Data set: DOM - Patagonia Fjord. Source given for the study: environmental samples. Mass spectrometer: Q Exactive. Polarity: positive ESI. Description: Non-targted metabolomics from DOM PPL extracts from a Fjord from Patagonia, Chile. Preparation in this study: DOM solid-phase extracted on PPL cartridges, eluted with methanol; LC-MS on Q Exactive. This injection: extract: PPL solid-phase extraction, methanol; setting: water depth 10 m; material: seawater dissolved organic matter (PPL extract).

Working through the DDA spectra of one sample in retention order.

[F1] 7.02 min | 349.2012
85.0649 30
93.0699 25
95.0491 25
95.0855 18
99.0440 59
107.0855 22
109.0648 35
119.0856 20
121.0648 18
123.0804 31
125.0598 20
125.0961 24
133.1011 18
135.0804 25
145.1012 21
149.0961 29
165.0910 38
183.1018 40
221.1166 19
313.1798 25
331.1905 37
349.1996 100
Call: The ion is C20H29O5+.
Annotated peaks: 349.1996 C20H29O5+ precursor; 331.1905 C20H27O4+ (loss of H2O); 313.1798 C20H25O3+ (loss of 2 H2O); 221.1166 C13H17O3+; 183.1018 C10H15O3+; 165.0910 C10H13O2+; 145.1012 C11H13+; 125.0598 C7H9O2+; 121.0648 C8H9O+; 119.0856 C9H11+; 109.0648 C7H9O+; 107.0855 C8H11+; 99.0440 C5H7O2+; 95.0855 C7H11+; 95.0491 C6H7O+; 93.0699 C7H9+; 85.0649 C5H9O+

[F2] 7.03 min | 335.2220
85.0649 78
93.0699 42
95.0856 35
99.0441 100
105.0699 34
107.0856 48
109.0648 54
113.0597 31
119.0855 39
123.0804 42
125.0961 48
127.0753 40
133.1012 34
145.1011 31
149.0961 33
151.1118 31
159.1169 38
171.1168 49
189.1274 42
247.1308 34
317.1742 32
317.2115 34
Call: The ion is C20H31O4+.
Annotated peaks: 317.2115 C20H29O3+ (loss of H2O); 189.1274 C13H17O+; 171.1168 C13H15+; 159.1169 C12H15+; 151.1118 C10H15O+; 145.1011 C11H13+; 127.0753 C7H11O2+; 119.0855 C9H11+; 113.0597 C6H9O2+; 109.0648 C7H9O+; 107.0856 C8H11+; 105.0699 C8H9+; 99.0441 C5H7O2+; 95.0856 C7H11+; 93.0699 C7H9+; 85.0649 C5H9O+

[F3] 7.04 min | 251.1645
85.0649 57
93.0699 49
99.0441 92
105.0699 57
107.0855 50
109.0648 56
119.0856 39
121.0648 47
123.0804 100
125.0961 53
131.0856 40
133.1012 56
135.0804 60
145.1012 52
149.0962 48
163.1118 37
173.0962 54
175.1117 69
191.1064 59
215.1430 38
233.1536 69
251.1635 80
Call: The ion is C15H23O3+.
Annotated peaks: 251.1635 C15H23O3+ precursor; 233.1536 C15H21O2+ (loss of H2O); 215.1430 C15H19O+ (loss of 2 H2O); 191.1064 C12H15O2+ (loss of C3H8O); 175.1117 C12H15O+ (loss of C3H8O2); 173.0962 C12H13O+ (loss of C3H10O2); 163.1118 C11H15O+ (loss of C4H8O2); 145.1012 C11H13+; 131.0856 C10H11+; 121.0648 C8H9O+; 119.0856 C9H11+; 109.0648 C7H9O+; 107.0855 C8H11+; 105.0699 C8H9+; 99.0441 C5H7O2+; 93.0699 C7H9+; 85.0649 C5H9O+

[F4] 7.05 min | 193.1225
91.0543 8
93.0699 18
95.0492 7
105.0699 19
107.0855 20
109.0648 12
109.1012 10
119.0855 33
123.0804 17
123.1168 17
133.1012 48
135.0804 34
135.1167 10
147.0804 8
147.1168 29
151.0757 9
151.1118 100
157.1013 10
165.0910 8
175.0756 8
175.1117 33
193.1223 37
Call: The ion is C12H17O2+.
Annotated peaks: 193.1223 C12H17O2+ precursor; 175.1117 C12H15O+ (loss of H2O); 165.0910 C10H13O2+ (loss of C2H4); 157.1013 C12H13+ (loss of 2 H2O); 151.1118 C10H15O+ (loss of C2H2O); 151.0757 C9H11O2+ (loss of C3H6); 147.1168 C11H15+ (loss of CH2O2); 147.0804 C10H11O+ (loss of C2H6O); 135.1167 C10H15+ (loss of C2H2O2); 123.1168 C9H15+ (loss of C3H2O2); 119.0855 C9H11+ (loss of C3H6O2); 109.1012 C8H13+ (loss of C4H4O2); 109.0648 C7H9O+ (loss of C5H8O); 107.0855 C8H11+ (loss of C4H6O2); 105.0699 C8H9+ (loss of C4H8O2); 95.0492 C6H7O+ (loss of C6H10O); 93.0699 C7H9+; 91.0543 C7H7+

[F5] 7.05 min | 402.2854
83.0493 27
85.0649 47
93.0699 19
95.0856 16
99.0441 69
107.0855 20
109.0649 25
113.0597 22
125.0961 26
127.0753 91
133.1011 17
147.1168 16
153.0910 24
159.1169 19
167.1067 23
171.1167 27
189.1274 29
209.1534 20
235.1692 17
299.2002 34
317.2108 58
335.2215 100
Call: C21H40NO6+; most likely C21H36O6 as [M+NH4]+. No structure assigned.
Annotated peaks: 335.2215 C20H31O4+ (loss of CH9NO2); 317.2108 C20H29O3+ (loss of CH11NO3); 299.2002 C20H27O2+; 209.1534 C13H21O2+; 189.1274 C13H17O+; 171.1167 C13H15+; 167.1067 C10H15O2+; 159.1169 C12H15+; 153.0910 C9H13O2+; 147.1168 C11H15+; 127.0753 C7H11O2+; 113.0597 C6H9O2+; 109.0649 C7H9O+; 107.0855 C8H11+; 99.0441 C5H7O2+; 95.0856 C7H11+; 93.0699 C7H9+; 85.0649 C5H9O+; 83.0493 C5H7O+

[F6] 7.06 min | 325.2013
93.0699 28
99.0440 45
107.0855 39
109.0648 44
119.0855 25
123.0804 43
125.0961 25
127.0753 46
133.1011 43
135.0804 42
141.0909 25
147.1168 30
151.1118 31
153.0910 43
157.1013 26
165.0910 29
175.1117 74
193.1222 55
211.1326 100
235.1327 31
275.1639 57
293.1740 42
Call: Best ion formula, uncertain: C18H29O5+.
Annotated peaks: 293.1740 C17H25O4+ (loss of CH4O); 275.1639 C17H23O3+ (loss of CH6O2); 235.1327 C14H19O3+ (loss of C4H10O2); 211.1326 C12H19O3+; 193.1222 C12H17O2+; 175.1117 C12H15O+; 165.0910 C10H13O2+; 157.1013 C12H13+; 153.0910 C9H13O2+; 151.1118 C10H15O+; 147.1168 C11H15+; 141.0909 C8H13O2+; 127.0753 C7H11O2+; 119.0855 C9H11+; 109.0648 C7H9O+; 107.0855 C8H11+; 99.0440 C5H7O2+; 93.0699 C7H9+

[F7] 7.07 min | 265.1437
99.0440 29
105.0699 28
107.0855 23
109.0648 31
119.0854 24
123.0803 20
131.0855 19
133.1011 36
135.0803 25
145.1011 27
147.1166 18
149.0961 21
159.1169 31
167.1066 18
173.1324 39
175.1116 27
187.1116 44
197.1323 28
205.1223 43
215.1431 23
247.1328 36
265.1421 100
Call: The ion is C15H21O4+.
Annotated peaks: 265.1421 C15H21O4+ precursor; 247.1328 C15H19O3+ (loss of H2O); 205.1223 C13H17O2+ (loss of C2H4O2); 187.1116 C13H15O+ (loss of C2H6O3); 175.1116 C12H15O+ (loss of C3H6O3); 173.1324 C13H17+ (loss of C2H4O4); 167.1066 C10H15O2+ (loss of C5H6O2); 159.1169 C12H15+; 147.1166 C11H15+; 145.1011 C11H13+; 131.0855 C10H11+; 119.0854 C9H11+; 109.0648 C7H9O+; 107.0855 C8H11+; 105.0699 C8H9+; 99.0440 C5H7O2+

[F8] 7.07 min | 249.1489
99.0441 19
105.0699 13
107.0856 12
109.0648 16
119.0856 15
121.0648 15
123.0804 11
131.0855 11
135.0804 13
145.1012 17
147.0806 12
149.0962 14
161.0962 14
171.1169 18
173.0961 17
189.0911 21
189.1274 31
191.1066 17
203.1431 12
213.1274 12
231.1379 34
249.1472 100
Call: The ion is C15H21O3+. Likely class: Prenol lipids.
Annotated peaks: 249.1472 C15H21O3+ precursor; 231.1379 C15H19O2+ (loss of H2O); 213.1274 C15H17O+ (loss of 2 H2O); 203.1431 C14H19O+ (loss of CH2O2); 191.1066 C12H15O2+ (loss of C3H6O); 189.1274 C13H17O+ (loss of C2H4O2); 189.0911 C12H13O2+ (loss of C3H8O); 173.0961 C12H13O+ (loss of C3H8O2); 171.1169 C13H15+ (loss of C2H6O3); 161.0962 C11H13O+ (loss of C4H8O2); 147.0806 C10H11O+; 145.1012 C11H13+; 131.0855 C10H11+; 121.0648 C8H9O+; 119.0856 C9H11+; 109.0648 C7H9O+; 107.0856 C8H11+; 105.0699 C8H9+; 99.0441 C5H7O2+

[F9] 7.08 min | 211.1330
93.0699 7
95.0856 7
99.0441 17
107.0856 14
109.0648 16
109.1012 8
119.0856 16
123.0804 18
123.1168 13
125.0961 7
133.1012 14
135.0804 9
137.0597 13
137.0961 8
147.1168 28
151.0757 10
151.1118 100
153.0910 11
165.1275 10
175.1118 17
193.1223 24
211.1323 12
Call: The ion is C12H19O3+.
Annotated peaks: 211.1323 C12H19O3+ precursor; 193.1223 C12H17O2+ (loss of H2O); 175.1118 C12H15O+ (loss of 2 H2O); 165.1275 C11H17O+ (loss of CH2O2); 153.0910 C9H13O2+ (loss of C3H6O); 151.1118 C10H15O+ (loss of C2H4O2); 151.0757 C9H11O2+ (loss of C3H8O); 147.1168 C11H15+ (loss of CH2O2 + H2O); 137.0961 C9H13O+ (loss of C3H6O2); 137.0597 C8H9O2+ (loss of C4H10O); 123.1168 C9H15+ (loss of C3H4O3); 119.0856 C9H11+ (loss of C3H8O3); 109.1012 C8H13+; 109.0648 C7H9O+; 107.0856 C8H11+; 99.0441 C5H7O2+; 95.0856 C7H11+; 93.0699 C7H9+

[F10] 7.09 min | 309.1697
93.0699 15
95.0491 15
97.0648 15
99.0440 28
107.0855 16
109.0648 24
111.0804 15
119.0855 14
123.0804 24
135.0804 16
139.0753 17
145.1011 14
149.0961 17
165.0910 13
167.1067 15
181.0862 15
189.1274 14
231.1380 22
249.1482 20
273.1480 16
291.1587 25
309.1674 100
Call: No annotation.

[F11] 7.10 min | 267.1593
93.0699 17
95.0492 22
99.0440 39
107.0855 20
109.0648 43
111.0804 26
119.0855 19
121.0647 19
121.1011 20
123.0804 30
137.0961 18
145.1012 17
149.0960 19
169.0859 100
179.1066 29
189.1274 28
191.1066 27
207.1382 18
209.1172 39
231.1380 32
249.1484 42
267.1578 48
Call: The ion is C15H23O4+.
Annotated peaks: 267.1578 C15H23O4+ precursor; 249.1484 C15H21O3+ (loss of H2O); 231.1380 C15H19O2+ (loss of 2 H2O); 209.1172 C12H17O3+ (loss of C3H6O); 207.1382 C13H19O2+ (loss of C2H4O2); 191.1066 C12H15O2+ (loss of C3H8O2); 189.1274 C13H17O+ (loss of C2H6O3); 179.1066 C11H15O2+ (loss of C4H8O2); 169.0859 C9H13O3+ (loss of C6H10O); 145.1012 C11H13+; 137.0961 C9H13O+; 121.0647 C8H9O+; 119.0855 C9H11+; 111.0804 C7H11O+; 109.0648 C7H9O+; 107.0855 C8H11+; 99.0440 C5H7O2+; 95.0492 C6H7O+; 93.0699 C7H9+

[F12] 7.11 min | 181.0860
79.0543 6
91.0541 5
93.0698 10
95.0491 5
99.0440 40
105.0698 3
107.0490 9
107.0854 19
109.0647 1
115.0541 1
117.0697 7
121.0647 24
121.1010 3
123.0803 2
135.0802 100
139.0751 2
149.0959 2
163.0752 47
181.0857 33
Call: The ion is C10H13O3+.
Annotated peaks: 181.0857 C10H13O3+ precursor; 163.0752 C10H11O2+ (loss of H2O); 121.0647 C8H9O+ (loss of C2H4O2); 117.0697 C9H9+ (loss of CH2O2 + H2O); 107.0854 C8H11+ (loss of C2H2O3); 107.0490 C7H7O+ (loss of C3H6O2); 99.0440 C5H7O2+ (loss of C5H6O); 95.0491 C6H7O+ (loss of C4H6O2); 93.0698 C7H9+ (loss of C3H4O3); 91.0541 C7H7+ (loss of C3H6O3); 79.0543 C6H7+

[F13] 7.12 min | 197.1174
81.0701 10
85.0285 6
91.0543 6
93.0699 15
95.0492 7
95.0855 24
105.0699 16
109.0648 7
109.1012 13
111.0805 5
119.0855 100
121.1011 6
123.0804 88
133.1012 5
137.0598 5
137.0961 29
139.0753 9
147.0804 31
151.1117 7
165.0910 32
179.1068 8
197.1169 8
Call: The ion is C11H17O3+.
Annotated peaks: 197.1169 C11H17O3+ precursor; 179.1068 C11H15O2+ (loss of H2O); 165.0910 C10H13O2+ (loss of CH4O); 151.1117 C10H15O+ (loss of CH2O2); 147.0804 C10H11O+ (loss of CH6O2); 139.0753 C8H11O2+ (loss of C3H6O); 137.0961 C9H13O+ (loss of C2H4O2); 137.0598 C8H9O2+ (loss of C3H8O); 119.0855 C9H11+ (loss of C2H6O3); 111.0805 C7H11O+ (loss of C4H6O2); 109.1012 C8H13+ (loss of C3H4O3); 109.0648 C7H9O+ (loss of C4H8O2); 105.0699 C8H9+ (loss of C3H8O3); 95.0855 C7H11+; 95.0492 C6H7O+; 93.0699 C7H9+; 91.0543 C7H7+; 85.0285 C4H5O2+; 81.0701 C6H9+

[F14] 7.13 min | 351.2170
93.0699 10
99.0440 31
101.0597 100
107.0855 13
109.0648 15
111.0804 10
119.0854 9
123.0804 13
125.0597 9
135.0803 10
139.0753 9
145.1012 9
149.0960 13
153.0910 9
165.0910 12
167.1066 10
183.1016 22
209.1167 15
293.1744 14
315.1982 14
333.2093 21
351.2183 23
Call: The ion is C20H31O5+.
Annotated peaks: 351.2183 C20H31O5+ precursor; 293.1744 C17H25O4+ (loss of C3H6O); 209.1167 C12H17O3+; 183.1016 C10H15O3+; 167.1066 C10H15O2+; 165.0910 C10H13O2+; 153.0910 C9H13O2+; 145.1012 C11H13+; 139.0753 C8H11O2+; 125.0597 C7H9O2+; 119.0854 C9H11+; 111.0804 C7H11O+; 109.0648 C7H9O+; 107.0855 C8H11+; 101.0597 C5H9O2+; 99.0440 C5H7O2+; 93.0699 C7H9+

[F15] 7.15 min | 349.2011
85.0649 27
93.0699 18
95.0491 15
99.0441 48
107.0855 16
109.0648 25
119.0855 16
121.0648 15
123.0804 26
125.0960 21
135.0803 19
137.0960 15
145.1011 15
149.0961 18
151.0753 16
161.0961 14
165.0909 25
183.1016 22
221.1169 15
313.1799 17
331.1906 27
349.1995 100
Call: The ion is C20H29O5+.
Annotated peaks: 349.1995 C20H29O5+ precursor; 331.1906 C20H27O4+ (loss of H2O); 313.1799 C20H25O3+ (loss of 2 H2O); 221.1169 C13H17O3+; 183.1016 C10H15O3+; 165.0909 C10H13O2+; 161.0961 C11H13O+; 151.0753 C9H11O2+; 145.1011 C11H13+; 137.0960 C9H13O+; 121.0648 C8H9O+; 119.0855 C9H11+; 109.0648 C7H9O+; 107.0855 C8H11+; 99.0441 C5H7O2+; 95.0491 C6H7O+; 93.0699 C7H9+; 85.0649 C5H9O+

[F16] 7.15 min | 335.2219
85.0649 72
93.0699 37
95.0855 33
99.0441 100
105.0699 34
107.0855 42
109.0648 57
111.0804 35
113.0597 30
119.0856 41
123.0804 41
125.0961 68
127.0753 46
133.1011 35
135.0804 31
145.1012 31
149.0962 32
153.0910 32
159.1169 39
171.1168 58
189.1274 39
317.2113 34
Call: The ion is C20H31O4+.
Annotated peaks: 317.2113 C20H29O3+ (loss of H2O); 189.1274 C13H17O+; 171.1168 C13H15+; 159.1169 C12H15+; 153.0910 C9H13O2+; 145.1012 C11H13+; 127.0753 C7H11O2+; 119.0856 C9H11+; 113.0597 C6H9O2+; 111.0804 C7H11O+; 109.0648 C7H9O+; 107.0855 C8H11+; 105.0699 C8H9+; 99.0441 C5H7O2+; 95.0855 C7H11+; 93.0699 C7H9+; 85.0649 C5H9O+

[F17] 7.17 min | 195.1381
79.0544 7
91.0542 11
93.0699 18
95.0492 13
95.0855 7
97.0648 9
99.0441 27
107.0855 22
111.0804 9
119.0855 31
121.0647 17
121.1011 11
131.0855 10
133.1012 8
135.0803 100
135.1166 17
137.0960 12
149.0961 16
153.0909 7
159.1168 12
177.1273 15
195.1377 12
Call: The ion is C12H19O2+.
Annotated peaks: 195.1377 C12H19O2+ precursor; 177.1273 C12H17O+ (loss of H2O); 159.1168 C12H15+ (loss of 2 H2O); 153.0909 C9H13O2+ (loss of C3H6); 137.0960 C9H13O+ (loss of C3H6O); 135.1166 C10H15+ (loss of C2H4O2); 131.0855 C10H11+ (loss of C2H8O2); 121.0647 C8H9O+ (loss of C4H10O); 119.0855 C9H11+ (loss of C3H8O2); 111.0804 C7H11O+ (loss of C5H8O); 107.0855 C8H11+ (loss of C4H8O2); 99.0441 C5H7O2+ (loss of C7H12); 97.0648 C6H9O+ (loss of C6H10O); 95.0855 C7H11+; 95.0492 C6H7O+; 93.0699 C7H9+; 91.0542 C7H7+; 79.0544 C6H7+

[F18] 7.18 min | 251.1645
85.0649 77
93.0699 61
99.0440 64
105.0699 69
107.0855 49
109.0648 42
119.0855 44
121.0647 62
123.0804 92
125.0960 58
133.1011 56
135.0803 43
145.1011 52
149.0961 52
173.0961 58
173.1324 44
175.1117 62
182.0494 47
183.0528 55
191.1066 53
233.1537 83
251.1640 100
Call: The ion is C15H23O3+.
Annotated peaks: 251.1640 C15H23O3+ precursor; 233.1537 C15H21O2+ (loss of H2O); 191.1066 C12H15O2+ (loss of C3H8O); 175.1117 C12H15O+ (loss of C3H8O2); 173.1324 C13H17+ (loss of C2H6O3); 173.0961 C12H13O+ (loss of C3H10O2); 145.1011 C11H13+; 121.0647 C8H9O+; 119.0855 C9H11+; 109.0648 C7H9O+; 107.0855 C8H11+; 105.0699 C8H9+; 99.0440 C5H7O2+; 93.0699 C7H9+; 85.0649 C5H9O+

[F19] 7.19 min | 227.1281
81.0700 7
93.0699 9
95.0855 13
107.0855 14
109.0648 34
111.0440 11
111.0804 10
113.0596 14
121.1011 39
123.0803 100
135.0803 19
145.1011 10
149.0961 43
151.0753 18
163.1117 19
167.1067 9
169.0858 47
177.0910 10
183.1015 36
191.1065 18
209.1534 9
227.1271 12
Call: The ion is C12H19O4+.
Annotated peaks: 227.1271 C12H19O4+ precursor; 191.1065 C12H15O2+ (loss of 2 H2O); 183.1015 C10H15O3+ (loss of C2H4O); 177.0910 C11H13O2+ (loss of CH6O2); 169.0858 C9H13O3+ (loss of C3H6O); 167.1067 C10H15O2+ (loss of C2H4O2); 163.1117 C11H15O+ (loss of CH2O2 + H2O); 151.0753 C9H11O2+ (loss of C3H8O2); 145.1011 C11H13+ (loss of CH6O4); 113.0596 C6H9O2+; 111.0804 C7H11O+; 111.0440 C6H7O2+; 109.0648 C7H9O+; 107.0855 C8H11+; 95.0855 C7H11+; 93.0699 C7H9+; 81.0700 C6H9+

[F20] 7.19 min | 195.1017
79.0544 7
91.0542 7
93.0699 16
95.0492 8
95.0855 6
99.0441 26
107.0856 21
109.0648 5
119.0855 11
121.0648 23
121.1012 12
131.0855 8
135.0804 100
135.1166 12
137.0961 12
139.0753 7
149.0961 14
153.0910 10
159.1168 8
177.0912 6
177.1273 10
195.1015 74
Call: The ion is C11H15O3+.
Annotated peaks: 195.1015 C11H15O3+ precursor; 177.0912 C11H13O2+ (loss of H2O); 153.0910 C9H13O2+ (loss of C2H2O); 139.0753 C8H11O2+ (loss of C3H4O); 137.0961 C9H13O+ (loss of C2H2O2); 131.0855 C10H11+ (loss of CH2O2 + H2O); 121.0648 C8H9O+ (loss of C3H6O2); 119.0855 C9H11+ (loss of C2H4O3); 109.0648 C7H9O+ (loss of C4H6O2); 107.0856 C8H11+ (loss of C3H4O3); 99.0441 C5H7O2+ (loss of C6H8O); 95.0855 C7H11+; 95.0492 C6H7O+; 93.0699 C7H9+; 91.0542 C7H7+; 79.0544 C6H7+

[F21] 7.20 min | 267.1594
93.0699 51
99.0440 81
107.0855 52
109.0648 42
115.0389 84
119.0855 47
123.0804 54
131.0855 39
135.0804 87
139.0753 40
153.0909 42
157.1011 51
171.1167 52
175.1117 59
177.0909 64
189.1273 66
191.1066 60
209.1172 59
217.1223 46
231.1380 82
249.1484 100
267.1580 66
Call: The ion is C15H23O4+.
Annotated peaks: 267.1580 C15H23O4+ precursor; 249.1484 C15H21O3+ (loss of H2O); 231.1380 C15H19O2+ (loss of 2 H2O); 217.1223 C14H17O2+ (loss of CH6O2); 209.1172 C12H17O3+ (loss of C3H6O); 191.1066 C12H15O2+ (loss of C3H8O2); 189.1273 C13H17O+ (loss of C2H6O3); 177.0909 C11H13O2+ (loss of C4H10O2); 175.1117 C12H15O+ (loss of C3H8O3); 171.1167 C13H15+ (loss of C2H8O4); 157.1011 C12H13+; 153.0909 C9H13O2+; 139.0753 C8H11O2+; 131.0855 C10H11+; 119.0855 C9H11+; 115.0389 C5H7O3+; 109.0648 C7H9O+; 107.0855 C8H11+; 99.0440 C5H7O2+; 93.0699 C7H9+

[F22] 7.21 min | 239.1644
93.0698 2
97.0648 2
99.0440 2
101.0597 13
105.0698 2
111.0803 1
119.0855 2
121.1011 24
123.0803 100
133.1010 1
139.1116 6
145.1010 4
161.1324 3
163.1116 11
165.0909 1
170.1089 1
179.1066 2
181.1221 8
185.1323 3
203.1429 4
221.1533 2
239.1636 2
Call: The ion is C14H23O3+.
Annotated peaks: 239.1636 C14H23O3+ precursor; 181.1221 C11H17O2+ (loss of C3H6O); 163.1116 C11H15O+ (loss of C3H8O2); 139.1116 C9H15O+; 101.0597 C5H9O2+

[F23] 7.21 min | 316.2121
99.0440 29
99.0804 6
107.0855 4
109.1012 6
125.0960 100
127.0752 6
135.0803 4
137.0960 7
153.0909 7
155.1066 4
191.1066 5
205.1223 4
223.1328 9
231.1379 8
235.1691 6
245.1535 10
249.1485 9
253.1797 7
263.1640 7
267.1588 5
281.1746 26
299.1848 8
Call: The ion is C16H30NO5+.
Annotated peaks: 299.1848 C16H27O5+ (loss of NH3); 281.1746 C16H25O4+ (loss of H2O + NH3); 267.1588 C15H23O4+ (loss of CH7NO); 263.1640 C16H23O3+ (loss of 2 H2O + NH3); 253.1797 C15H25O3+ (loss of CH5NO2); 249.1485 C15H21O3+ (loss of CH9NO2); 245.1535 C16H21O2+ (loss of H9NO3); 235.1691 C15H23O2+ (loss of CH7NO3); 231.1379 C15H19O2+ (loss of CH11NO3); 223.1328 C13H19O3+ (loss of C3H11NO2); 205.1223 C13H17O2+; 155.1066 C9H15O2+; 153.0909 C9H13O2+; 137.0960 C9H13O+; 127.0752 C7H11O2+; 109.1012 C8H13+; 99.0804 C6H11O+; 99.0440 C5H7O2+

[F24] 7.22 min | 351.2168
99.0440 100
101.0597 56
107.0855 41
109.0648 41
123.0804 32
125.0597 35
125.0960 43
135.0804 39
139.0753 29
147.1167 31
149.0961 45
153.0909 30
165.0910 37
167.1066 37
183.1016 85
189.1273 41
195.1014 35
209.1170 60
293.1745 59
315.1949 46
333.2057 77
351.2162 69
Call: The ion is C20H31O5+.
Annotated peaks: 351.2162 C20H31O5+ precursor; 333.2057 C20H29O4+ (loss of H2O); 315.1949 C20H27O3+ (loss of 2 H2O); 293.1745 C17H25O4+ (loss of C3H6O); 209.1170 C12H17O3+; 195.1014 C11H15O3+; 189.1273 C13H17O+; 183.1016 C10H15O3+; 167.1066 C10H15O2+; 165.0910 C10H13O2+; 153.0909 C9H13O2+; 147.1167 C11H15+; 139.0753 C8H11O2+; 125.0597 C7H9O2+; 109.0648 C7H9O+; 107.0855 C8H11+; 101.0597 C5H9O2+; 99.0440 C5H7O2+

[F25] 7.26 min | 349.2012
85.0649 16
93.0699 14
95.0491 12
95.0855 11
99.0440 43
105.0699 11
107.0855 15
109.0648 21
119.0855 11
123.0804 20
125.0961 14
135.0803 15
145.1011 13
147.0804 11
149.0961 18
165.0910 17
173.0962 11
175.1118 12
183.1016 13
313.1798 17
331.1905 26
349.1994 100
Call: The ion is C20H29O5+.
Annotated peaks: 349.1994 C20H29O5+ precursor; 331.1905 C20H27O4+ (loss of H2O); 313.1798 C20H25O3+ (loss of 2 H2O); 183.1016 C10H15O3+; 175.1118 C12H15O+; 173.0962 C12H13O+; 165.0910 C10H13O2+; 147.0804 C10H11O+; 145.1011 C11H13+; 119.0855 C9H11+; 109.0648 C7H9O+; 107.0855 C8H11+; 105.0699 C8H9+; 99.0440 C5H7O2+; 95.0855 C7H11+; 95.0491 C6H7O+; 93.0699 C7H9+; 85.0649 C5H9O+
